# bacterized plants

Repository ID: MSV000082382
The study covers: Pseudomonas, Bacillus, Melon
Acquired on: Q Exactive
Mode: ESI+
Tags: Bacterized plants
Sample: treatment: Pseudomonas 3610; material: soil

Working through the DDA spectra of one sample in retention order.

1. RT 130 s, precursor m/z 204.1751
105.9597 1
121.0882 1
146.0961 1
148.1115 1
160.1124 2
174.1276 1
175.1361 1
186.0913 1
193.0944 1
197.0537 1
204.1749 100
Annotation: Ion formula C14H22N+; adduct and structure open. Confidence 0.96.
Annotated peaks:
- 146.0961 C10H12N+
- 148.1115 C10H14N+
- 160.1124 C11H14N+
- 174.1276 C12H16N+
- 204.1749 C14H22N+ precursor

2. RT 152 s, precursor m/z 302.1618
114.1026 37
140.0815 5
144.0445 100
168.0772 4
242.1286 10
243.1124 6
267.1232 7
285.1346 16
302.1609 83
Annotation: C15H20N5O2+; most likely C15H19N5O2 as [M+H]+. No structure assigned. Likely class: Indoles and derivatives. Confidence 0.98.
Annotated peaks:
- 114.1026 C5H12N3+
- 140.0815 C6H10N3O+
- 144.0445 C9H6NO+
- 168.0772 C7H10N3O2+
- 242.1286 C14H16N3O+
- 243.1124 C14H15N2O2+
- 267.1232 C15H15N4O+
- 285.1346 C15H17N4O2+
- 302.1609 C15H20N5O2+ precursor
Ranked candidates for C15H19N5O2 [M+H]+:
- N=C(N)NCCCCNC(=O)C(=O)c1c[nH]c2ccccc12 (in silico) 0.19
- other 0.81

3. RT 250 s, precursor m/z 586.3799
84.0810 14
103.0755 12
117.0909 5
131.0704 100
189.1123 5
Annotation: C27H56NO12+; most likely C27H52O12 as [M+NH4]+. No structure assigned. Likely class: Carboxylic acids and derivatives. Confidence 0.94.
Annotated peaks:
- 103.0755 C5H11O2+
- 117.0909 C6H13O2+
- 131.0704 C6H11O3+
- 189.1123 C9H17O4+

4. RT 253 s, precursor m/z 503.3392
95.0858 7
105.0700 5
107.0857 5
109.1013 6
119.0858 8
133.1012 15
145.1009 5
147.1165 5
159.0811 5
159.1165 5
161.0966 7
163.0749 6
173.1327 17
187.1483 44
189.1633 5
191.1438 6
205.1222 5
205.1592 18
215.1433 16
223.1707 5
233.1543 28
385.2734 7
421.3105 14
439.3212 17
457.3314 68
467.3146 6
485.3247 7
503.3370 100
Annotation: C30H47O6+; most likely C30H46O6 as [M+H]+. No structure assigned. Likely class: Prenol lipids. Confidence 0.93.
Annotated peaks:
- 95.0858 C7H11+
- 105.0700 C8H9+
- 107.0857 C8H11+
- 109.1013 C8H13+
- 119.0858 C9H11+
- 133.1012 C10H13+
- 145.1009 C11H13+
- 147.1165 C11H15+
- 159.0811 C11H11O+
- 159.1165 C12H15+
- 161.0966 C11H13O+
- 163.0749 C10H11O2+
- 173.1327 C13H17+
- 187.1483 C14H19+
- 189.1633 C14H21+
- 191.1438 C13H19O+
- 205.1222 C13H17O2+
- 205.1592 C14H21O+
- 215.1433 C15H19O+
- 223.1707 C14H23O2+
- 233.1543 C15H21O2+
- 385.2734 C25H37O3+
- 421.3105 C29H41O2+
- 439.3212 C29H43O3+
- 457.3314 C29H45O4+
- 467.3146 C30H43O4+
- 485.3247 C30H45O5+
- 503.3370 C30H47O6+ precursor

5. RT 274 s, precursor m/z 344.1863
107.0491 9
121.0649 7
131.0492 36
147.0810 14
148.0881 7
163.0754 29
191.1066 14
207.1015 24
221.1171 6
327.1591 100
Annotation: C20H26NO4+; most likely C20H22O4 as [M+NH4]+. No structure assigned. Confidence 0.93.
Annotated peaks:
- 107.0491 C7H7O+
- 121.0649 C8H9O+
- 131.0492 C9H7O+
- 147.0810 C10H11O+
- 163.0754 C10H11O2+
- 191.1066 C12H15O2+
- 207.1015 C12H15O3+
- 221.1171 C13H17O3+
- 327.1591 C20H23O4+

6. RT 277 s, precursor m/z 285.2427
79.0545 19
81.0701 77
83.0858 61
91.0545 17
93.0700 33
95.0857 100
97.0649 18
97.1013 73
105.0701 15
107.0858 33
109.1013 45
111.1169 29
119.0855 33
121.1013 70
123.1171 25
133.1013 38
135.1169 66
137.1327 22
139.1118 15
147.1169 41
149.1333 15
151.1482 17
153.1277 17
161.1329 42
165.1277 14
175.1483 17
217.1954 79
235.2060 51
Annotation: Ion formula C17H33O3+; adduct and structure open. Confidence 1.00.
Annotated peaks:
- 79.0545 C6H7+
- 81.0701 C6H9+
- 83.0858 C6H11+
- 91.0545 C7H7+
- 93.0700 C7H9+
- 95.0857 C7H11+
- 97.0649 C6H9O+
- 97.1013 C7H13+
- 105.0701 C8H9+
- 107.0858 C8H11+
- 109.1013 C8H13+
- 111.1169 C8H15+
- 119.0855 C9H11+
- 121.1013 C9H13+
- 123.1171 C9H15+
- 133.1013 C10H13+
- 135.1169 C10H15+
- 137.1327 C10H17+
- 139.1118 C9H15O+
- 147.1169 C11H15+
- 149.1333 C11H17+
- 151.1482 C11H19+
- 153.1277 C10H17O+
- 217.1954 C16H25+
- 235.2060 C16H27O+

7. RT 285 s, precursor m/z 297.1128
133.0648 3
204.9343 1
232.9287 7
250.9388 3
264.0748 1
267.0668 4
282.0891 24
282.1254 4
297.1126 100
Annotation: C18H17O4+; most likely C18H16O4 as [M+H]+. No structure assigned. Confidence 0.90.
Annotated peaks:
- 133.0648 C9H9O+
- 267.0668 C16H11O4+
- 297.1126 C18H17O4+ precursor

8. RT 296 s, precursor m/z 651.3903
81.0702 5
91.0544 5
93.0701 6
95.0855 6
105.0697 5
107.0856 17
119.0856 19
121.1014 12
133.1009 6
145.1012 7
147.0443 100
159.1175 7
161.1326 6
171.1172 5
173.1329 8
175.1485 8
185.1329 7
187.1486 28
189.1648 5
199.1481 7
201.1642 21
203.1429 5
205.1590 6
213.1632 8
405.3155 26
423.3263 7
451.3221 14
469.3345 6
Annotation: C39H55O8+; most likely C39H54O8 as [M+H]+. No structure assigned. Confidence 0.97.
Annotated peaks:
- 81.0702 C6H9+
- 91.0544 C7H7+
- 93.0701 C7H9+
- 95.0855 C7H11+
- 105.0697 C8H9+
- 107.0856 C8H11+
- 119.0856 C9H11+
- 121.1014 C9H13+
- 133.1009 C10H13+
- 145.1012 C11H13+
- 147.0443 C9H7O2+
- 159.1175 C12H15+
- 161.1326 C12H17+
- 171.1172 C13H15+
- 173.1329 C13H17+
- 175.1485 C13H19+
- 185.1329 C14H17+
- 187.1486 C14H19+
- 189.1648 C14H21+
- 199.1481 C15H19+
- 201.1642 C15H21+
- 203.1429 C14H19O+
- 205.1590 C14H21O+
- 213.1632 C16H21+
- 405.3155 C29H41O+
- 423.3263 C29H43O2+
- 451.3221 C30H43O3+
- 469.3345 C30H45O4+
